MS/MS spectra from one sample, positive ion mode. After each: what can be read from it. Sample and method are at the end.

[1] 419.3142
	59.064 Th, 6
	71.087 Th, 15
	85.102 Th, 8 "C6H13+"
	127.147 Th, 21
	149.025 Th, 86 "C8H5O3+"
	167.033 Th, 4
	195.034 Th, 20
	232.973 Th, 5
	237.087 Th, 6
	275.167 Th, 19 "C17H23O3+"
	314.985 Th, 8
	346.949 Th, 3
	358.941 Th, 7
	384.287 Th, 5
	384.307 Th, 19
	401.265 Th, 5
	402.339 Th, 14
	419.316 Th, 100 "precursor"
Ion C26H43O4+, likely [M+H]+ of C26H42O4; structure open. Estimated probability 0.90. Retention 11.4 min.
Ranked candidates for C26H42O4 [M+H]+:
- Diisononyl phthalate, CC(C)CCCCCCOC(=O)c1ccccc1C(=O)OCCCCCCC(C)C: 28%
- 2-(15-methylheptadecoxycarbonyl)benzoic acid, CCC(C)CCCCCCCCCCCCCCOC(=O)c1ccccc1C(=O)O: 9%
- bis(4,6-dimethylheptyl) benzene-1,2-dicarboxylate, CC(C)CC(C)CCCOC(=O)c1ccccc1C(=O)OCCCC(C)CC(C)C: 6%
- bis(4,5-dimethylheptyl) benzene-1,2-dicarboxylate, CCC(C)C(C)CCCOC(=O)c1ccccc1C(=O)OCCCC(C)C(C)CC: 6%
- Octyl decyl phthalate, CCCCCCCCCCOC(=O)c1ccccc1C(=O)OCCCCCCCC: 5%
- not listed: 46%

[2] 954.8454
	203.179 Th, 1 "C15H23+"
	287.236 Th, 2 "C20H31O+"
	315.269 Th, 1 "C22H35O+"
	341.305 Th, 1 "C21H41O3+"
	603.532 Th, 1
	605.548 Th, 9
	607.565 Th, 2 "C39H75O4+"
	625.516 Th, 2
	627.529 Th, 5
	631.564 Th, 3 "C41H75O4+"
	633.580 Th, 15 "C41H77O4+"
	653.548 Th, 14 "C43H73O4+"
	655.563 Th, 10 "C43H75O4+"
	657.585 Th, 1 "C43H77O4+"
	681.577 Th, 1
	919.808 Th, 1 "C61H107O5+ loss of H2O + NH3"
	937.818 Th, 12
	954.844 Th, 100 "precursor"
Ion formula C61H112NO6+; adduct and structure open. Class: Glycerolipids. Estimated probability 1.00. Retention 10.9 min.

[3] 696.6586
	161.132 Th, 4
	175.149 Th, 2
	189.164 Th, 2
	203.177 Th, 2
	243.210 Th, 3
	247.244 Th, 3
	369.350 Th, 57 "C27H45+"
	397.384 Th, 100 "C29H49+"
	580.535 Th, 3
	581.540 Th, 29
	679.387 Th, 3
	679.411 Th, 2
	696.661 Th, 38 "precursor"
[M+NH4]+ of C47H82O2: SE 29:1/18:1, CCCCCCCCC=CCCCCCCCC(=O)OC1CCC2(C)C(=CCC3C2CCC2(C)C(C(C)CCC(CC)C(C)C)CCC32)C1, or an isomer much like it. Class: Steroids and steroid derivatives. Estimated probability 0.97. Retention 11.3 min.
Ranked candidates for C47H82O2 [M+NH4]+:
- SE 29:1/18:1, CCCCCCCCC=CCCCCCCCC(=O)OC1CCC2(C)C(=CCC3C2CCC2(C)C(C(C)CCC(CC)C(C)C)CCC32)C1: 29%
- not listed: 71%

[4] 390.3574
	57.073 Th, 4
	71.087 Th, 3
	85.103 Th, 2
	95.086 Th, 4
	97.102 Th, 2
	116.968 Th, 9
	117.971 Th, 3
	123.117 Th, 2
	195.036 Th, 21
	196.039 Th, 23
	263.274 Th, 2
	281.284 Th, 21 "C19H37O+"
	299.295 Th, 5 "C19H39O2+ loss of C3H9NO2"
	311.294 Th, 73 "C20H39O2+ loss of C2H9NO2"
	355.320 Th, 100 "C22H43O3+ loss of H2O + NH3"
	372.059 Th, 8
	373.331 Th, 74 "C22H45O4+ loss of NH3"
	390.355 Th, 12 "precursor"
Ion formula C22H48NO4+; adduct and structure open. Class: Glycerolipids. Estimated probability 0.99. Retention 4.2 min.

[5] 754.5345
	184.073 Th, 4
	327.289 Th, 10 "C20H39O3+"
	613.517 Th, 100
	695.512 Th, 2
	731.602 Th, 5
	754.534 Th, 98 "precursor"
Level 3: PE 37:4 | C42H76NO8P | [M+H]+. Retention 6.8 min.

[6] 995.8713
	59.063 Th, 4
	910.783 Th, 61 "C58H104NO6+ loss of C5H11N"
	935.733 Th, 1
	995.872 Th, 100 "precursor"
Ion formula C63H115N2O6+; adduct and structure open. This ion alone may not settle the call. Estimated probability 0.96. Retention 10.9 min.

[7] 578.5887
	95.085 Th, 1
	123.120 Th, 1
	266.284 Th, 28 "C18H36N+"
	284.294 Th, 6 "C18H38NO+"
	312.325 Th, 11
	520.524 Th, 2
	527.232 Th, 1
	560.577 Th, 32 "C38H74NO+ loss of H2O"
	561.522 Th, 3
	578.586 Th, 100 "precursor"
Ion formula C38H76NO2+; adduct and structure open. Estimated probability 1.00. Retention 8.2 min.
Ranked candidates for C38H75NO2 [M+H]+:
- N-[(E,2S,3R)-3-hydroxyoctadec-4-en-2-yl]icosanamide, CCCCCCCCCCCCCC=CC(O)C(C)NC(=O)CCCCCCCCCCCCCCCCCCC: 30%
- N-[(E,2R)-1-hydroxyoctadec-4-en-2-yl]icosanamide, CCCCCCCCCCCCCC=CCC(CO)NC(=O)CCCCCCCCCCCCCCCCCCC: 5%
- not listed: 65%

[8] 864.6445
	184.074 Th, 13 "C5H15NO4P+"
	782.577 Th, 1
	806.569 Th, 14 "C46H81NO8P+ loss of C4H10"
	806.679 Th, 1
	861.876 Th, 1
	864.645 Th, 100 "precursor"
Fragments are those of a phosphatidylcholine. Mass fits PC 42:5, C50H90NO8P, as [M+H]+. Sum composition; the individual chains are not resolved. Retention 7.6 min.

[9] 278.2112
	58.068 Th, 38
	91.055 Th, 2
	121.065 Th, 21 "C8H9O+"
	132.057 Th, 1
	135.080 Th, 1 "C9H11O+"
	147.080 Th, 12 "C10H11O+"
	158.013 Th, 2
	158.073 Th, 1
	159.080 Th, 4
	173.096 Th, 6
	215.142 Th, 13 "C15H19O+ loss of C2H9NO"
	260.201 Th, 50 "C17H26NO+ loss of H2O"
	278.212 Th, 100 "precursor"
Putatively Venlafaxine (C17H27NO2, [M+H]+): COc1ccc(C(CN(C)C)C2(O)CCCCC2)cc1. Retention 0.5 min.

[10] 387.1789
	77.042 Th, 2
	79.056 Th, 3
	93.068 Th, 3
	103.053 Th, 3
	105.070 Th, 100 "C8H9+"
	119.049 Th, 3
	121.064 Th, 13
	147.066 Th, 2
	263.093 Th, 2
	267.124 Th, 6 "C14H19O5+"
	281.102 Th, 5 "C14H17O6+"
	387.180 Th, 84 "precursor"
Ion C22H27O6+, likely [M+H]+ of C22H26O6; structure open. Estimated probability 0.90. Retention 0.7 min.
Ranked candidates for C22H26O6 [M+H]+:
- Cc1ccc(C2OC3COC(c4ccc(C)cc4)OC3C(C(O)CO)O2)cc1: 51%
- Cc1ccc(C2OCC(C3OC(c4ccc(C)cc4)OC3C(O)CO)O2)cc1: 5%
- Cc1ccc(C2OCC(C(O)C(O)C3COC(c4ccc(C)cc4)O3)O2)cc1: 4%
- not listed: 40%

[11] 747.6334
	184.074 Th, 35 "C5H15NO4P+"
	185.077 Th, 1
	604.538 Th, 3
	605.542 Th, 3
	606.542 Th, 15
	747.634 Th, 100 "precursor"
[M+H]+ of SM 37:0;O2, C42H87N2O6P (rule-based lipid annotation). Retention 7.1 min.

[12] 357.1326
	59.051 Th, 4
	124.077 Th, 3
	126.055 Th, 3
	127.039 Th, 14 "C6H7O3+"
	167.069 Th, 10
	184.097 Th, 37 "C9H14NO3+"
	185.080 Th, 17
	188.985 Th, 5
	204.032 Th, 3
	206.011 Th, 7
	224.021 Th, 15
	264.053 Th, 100 "C9H14NO6S+ loss of C3H11NO2"
	282.064 Th, 41 "C9H16NO7S+ loss of C3H9NO"
	322.094 Th, 20 "C12H20NO7S+ loss of H2O + NH3"
	340.106 Th, 40 "C12H22NO8S+ loss of NH3"
	357.132 Th, 57 "precursor"
Putatively topiramate (C12H21NO8S, [M+NH4]+): CC1(C)OC2COC3(COS(N)(=O)=O)OC(C)(C)OC3C2O1 A positional isomer or stereoisomer could give the same spectrum. Class: Organoheterocyclic compounds > Dioxolopyrans. Retention 0.4 min.

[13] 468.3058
	104.109 Th, 6
	133.088 Th, 3
	184.072 Th, 16
	274.273 Th, 100 "C16H36NO2+"
	283.178 Th, 5
	285.243 Th, 2
	415.318 Th, 4
	432.349 Th, 4
	433.334 Th, 4
	450.301 Th, 8 "C22H45NO6P+ loss of H2O"
	468.306 Th, 81 "precursor"
Ion formula C22H47NO7P+; adduct and structure open. Estimated probability 1.00. Retention 1.2 min.

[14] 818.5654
	184.074 Th, 100 "C5H15NO4P+"
	635.499 Th, 34
	759.490 Th, 39
	759.569 Th, 5 "C46H80O6P+ loss of CHNO2"
	760.575 Th, 66
	784.586 Th, 4
	808.586 Th, 5
	809.591 Th, 5
	810.599 Th, 6
	811.595 Th, 4
Precursor ion composition C47H81NO8P+; no structure assigned. Retention 6.7 min.

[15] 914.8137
	264.268 Th, 3 "C18H34N+"
	577.515 Th, 2
	589.519 Th, 2 "C38H69O4+"
	591.533 Th, 10 "C38H71O4+"
	601.515 Th, 13
	603.529 Th, 6
	605.543 Th, 2
	613.514 Th, 2
	614.617 Th, 4
	615.531 Th, 20
	617.547 Th, 13
	627.531 Th, 7
	629.547 Th, 2
	641.550 Th, 3 "C42H73O4+"
	879.776 Th, 2
	896.871 Th, 27
	897.786 Th, 8
	914.811 Th, 100 "precursor"
The ion is best explained as C58H108NO6+. Retention 10.7 min.

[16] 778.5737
	294.314 Th, 2
	307.298 Th, 2 "C21H39O+"
	361.273 Th, 10 "C23H37O3+"
	387.289 Th, 54 "C25H39O3+"
	389.306 Th, 2 "C25H41O3+"
	392.291 Th, 23 "C20H43NO4P+"
	418.305 Th, 6
	466.330 Th, 1 "C23H49NO6P+"
	510.295 Th, 4
	579.529 Th, 1
	637.552 Th, 28
	720.559 Th, 1
	760.562 Th, 2 "C45H79NO6P+ loss of H2O"
	778.569 Th, 100 "precursor"
Level 3: related to PE O-38:6, with +C2H4 (+28.0313 Da). 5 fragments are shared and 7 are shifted. So [M+H]+ of C45H80NO7P. Reads as C2H4 more (chain two carbons longer, or two methyls). The scaffold is a hypothesis. Retention 7.4 min.

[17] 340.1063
	99.046 Th, 8
	127.038 Th, 22 "C6H7O3+"
	139.075 Th, 7 "C8H11O2+"
	149.062 Th, 5
	167.071 Th, 20 "C9H11O3+"
	184.098 Th, 72 "C9H14NO3+"
	185.083 Th, 17 "C9H13O4+"
	188.987 Th, 26
	206.015 Th, 11
	224.022 Th, 14 "C6H10NO6S+"
	241.995 Th, 6
	242.075 Th, 27
	264.055 Th, 100 "C9H14NO6S+ loss of C3H8O2"
	264.078 Th, 9
	282.067 Th, 59 "C9H16NO7S+ loss of C3H6O"
	322.100 Th, 14
	323.118 Th, 10
	323.183 Th, 14
[M+H]+ of C12H21NO8S: topiramate, CC1(C)OC2COC3(COS(N)(=O)=O)OC(C)(C)OC3C2O1, or an isomer much like it. Estimated probability 0.96. Retention 0.4 min.
Ranked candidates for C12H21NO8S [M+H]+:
- topiramate, CC1(C)OC2COC3(COS(N)(=O)=O)OC(C)(C)OC3C2O1: 41%
- CC1(C)OC2CC3OC(C)(C)OC3(COS(N)(=O)=O)OC2O1: 7%
- CCC1OC2COC3(COS(N)(=O)=O)OC(C)(C)OC3C2O1: 4%
- CC1(C)OC2COC3(COC(C)(C)O3)C(OS(N)(=O)=O)C2O1: 4%
- CC1(C)OCC(C2OC3OC(C)(C)OC3C2OS(N)(=O)=O)O1: 4%
- not listed: 40%

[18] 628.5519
	262.251 Th, 3
	313.275 Th, 8 "C19H37O3+"
	327.288 Th, 4 "C20H39O3+"
	328.289 Th, 5
	329.298 Th, 3
	340.286 Th, 3 "C20H38NO3+"
	355.285 Th, 19 "C21H39O4+"
	369.329 Th, 3
	383.312 Th, 31
	411.348 Th, 43 "C25H47O4+"
	415.250 Th, 4
	439.375 Th, 25
	467.412 Th, 27 "C29H55O4+"
	495.443 Th, 14 "C31H59O4+"
	523.475 Th, 5 "C33H63O4+"
	593.541 Th, 36
	593.577 Th, 6
	628.548 Th, 100 "precursor"
Ion formula C37H74NO6+; adduct and structure open. Estimated probability 1.00. Retention 8.3 min.

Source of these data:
Sample origin: Homo sapiens
Method: positive mode QTOF
Clinical group: bipolar disorder (type I)
Material: fasted plasma
Project: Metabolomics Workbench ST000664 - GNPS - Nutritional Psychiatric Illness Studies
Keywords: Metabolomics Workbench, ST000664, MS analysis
